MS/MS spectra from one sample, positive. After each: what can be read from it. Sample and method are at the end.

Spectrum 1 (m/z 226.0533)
89.943 / 15
116.053 / 18
120.046 / 63 <C7H6NO+>
137.004 / 26 <C7H5OS+>
150.037 / 26 <C8H8NS+>
178.033 / 100 <C9H8NOS+>
179.039 / 28
208.039 / 23
210.056 / 18
211.060 / 18
Call: Ion C10H12NO3S+, likely [M+H]+ of C10H11NO3S; structure open. Estimated probability 0.75. Retention 3.9 min.

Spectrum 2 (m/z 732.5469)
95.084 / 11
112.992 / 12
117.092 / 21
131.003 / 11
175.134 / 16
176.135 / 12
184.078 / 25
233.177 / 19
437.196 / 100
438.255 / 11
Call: Unknown. Retention 6.2 min.

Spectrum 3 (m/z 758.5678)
136.061 / 11 <C4H10NO4+>
159.103 / 12
184.073 / 100 <C5H15NO4P+>
252.264 / 11
281.043 / 13
359.135 / 11
374.846 / 11
419.198 / 11
505.045 / 11
521.110 / 11
Call: phosphatidylcholine; PC 34:2; C42H80NO8P; [M+H]+. Retention 6.6 min.

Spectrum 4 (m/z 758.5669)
86.095 / 17
125.999 / 10
184.074 / 100 <C5H15NO4P+>
184.171 / 10 <C11H22NO+>
185.075 / 12
526.228 / 15
545.903 / 9
695.354 / 9
696.367 / 9
758.573 / 10 <precursor>
Call: phosphatidylcholine; PC 34:2; C42H80NO8P; [M+H]+. Retention 7.0 min.

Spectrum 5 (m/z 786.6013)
87.043 / 9 <C4H7O2+>
88.048 / 10
98.989 / 7
123.120 / 8
135.115 / 7
184.073 / 100 <C5H15NO4P+>
229.054 / 7
329.999 / 7
669.039 / 7
724.475 / 7
Call: Level 3: PC 36:2 | C44H84NO8P | [M+H]+. Retention 7.8 min.

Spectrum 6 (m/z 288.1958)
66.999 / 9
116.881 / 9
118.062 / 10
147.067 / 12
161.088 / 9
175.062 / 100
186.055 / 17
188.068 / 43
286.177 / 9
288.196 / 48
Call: Ion formula C18H26NO2+; adduct and structure open. Estimated probability 0.96. Retention 7.9 min.

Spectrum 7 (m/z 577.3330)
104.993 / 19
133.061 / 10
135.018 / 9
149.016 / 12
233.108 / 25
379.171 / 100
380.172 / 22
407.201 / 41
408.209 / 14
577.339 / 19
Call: Unknown. Retention 8.1 min.

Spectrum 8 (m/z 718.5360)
184.073 / 38 <C5H15NO4P+>
239.238 / 20 <C16H31O+>
282.279 / 12 <C18H36NO+>
331.224 / 13 <C21H31O3+>
339.367 / 9
575.506 / 28 <C37H67O4+>
576.506 / 27
577.520 / 100 <C37H69O4+>
578.522 / 40
579.530 / 12
Call: Ion formula C39H77NO8P+; adduct and structure open. Estimated probability 0.99. Retention 8.2 min.

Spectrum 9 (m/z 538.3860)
264.268 / 93 <C18H34N+>
265.270 / 20
266.280 / 17
282.277 / 34 <C18H36NO+>
285.303 / 18
355.067 / 18
366.365 / 20
397.367 / 100 <C25H49O3+>
398.373 / 41
522.524 / 22
Call: Level 3: LPE 22:0 | C27H56NO7P | [M+H]+. Retention 8.9 min.

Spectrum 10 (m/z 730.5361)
133.082 / 6
164.009 / 11
184.073 / 100 <C5H15NO4P+>
186.085 / 6
203.057 / 6
586.490 / 9
589.526 / 11
590.453 / 6 <C32H65NO6P+>
590.522 / 10
591.532 / 9 <C38H71O4+>
Call: [M+H]+ of PC 32:2, C40H76NO8P (rule-based lipid annotation). Retention 8.9 min.

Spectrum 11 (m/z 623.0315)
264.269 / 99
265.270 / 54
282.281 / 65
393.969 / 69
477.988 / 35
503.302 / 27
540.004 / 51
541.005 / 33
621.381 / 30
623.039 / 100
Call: Unknown. Retention 9.4 min.

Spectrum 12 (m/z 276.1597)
132.043 / 19
146.057 / 26
147.069 / 26
174.058 / 14
175.063 / 100
176.064 / 15
188.071 / 18 <C11H10NO2+>
189.074 / 21
202.088 / 12 <C12H12NO2+>
274.179 / 15
Call: Ion C16H22NO3+, likely [M+H]+ of C16H21NO3; structure open. Estimated probability 0.96. Retention 9.4 min.

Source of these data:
Species named by the depositors: Homo sapiens
Mass spectrometer: maXis
Preparation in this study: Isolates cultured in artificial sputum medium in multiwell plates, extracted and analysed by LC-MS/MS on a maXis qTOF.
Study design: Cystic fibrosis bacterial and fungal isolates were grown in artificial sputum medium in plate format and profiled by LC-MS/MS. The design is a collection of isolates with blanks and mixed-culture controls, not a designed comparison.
Medium: artificial sputum medium
Material: culture
Data set: CF Strains ASM Media
Accession: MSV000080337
